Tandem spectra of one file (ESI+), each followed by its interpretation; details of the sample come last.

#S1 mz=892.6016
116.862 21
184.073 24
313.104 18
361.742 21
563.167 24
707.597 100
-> PS 44:6, C50H86NO10P, [M+H]+; phosphatidylserine by its class-specific fragments. Only the total of carbons and double bonds is known.
Assigned peaks: m/z 707.597 C47H79O4+ (C3H8NO6P lost); m/z 313.104 C11H22O8P+

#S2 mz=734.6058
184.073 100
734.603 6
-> C41H85NO7P+; most likely C41H84NO7P as [M+H]+. No structure assigned. Class: Glycerophospholipids.
Assigned peaks: m/z 734.603 C41H85NO7P+ (precursor); m/z 184.073 C5H15NO4P+

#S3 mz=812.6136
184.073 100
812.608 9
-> [M+H]+ of PC 38:3, C46H86NO8P (rule-based lipid annotation). Sum composition; the individual chains are not resolved.
Assigned peaks: m/z 812.608 C46H87NO8P+ (precursor); m/z 184.073 C5H15NO4P+

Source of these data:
Source: Homo sapiens
Mass spectrometer: Thermo Q Exactive Orbitrap
Strain: CWR22res
Extract: butanol-methanol 1:1
Material: prostate cancer cells
Genotype: THEM6 overexpression
This injection: condition: CWR22res_T6_OE; chromatography: Reversed phase; Acquity CSH C18 (100 x 2.1mm, 1.7um)
Study: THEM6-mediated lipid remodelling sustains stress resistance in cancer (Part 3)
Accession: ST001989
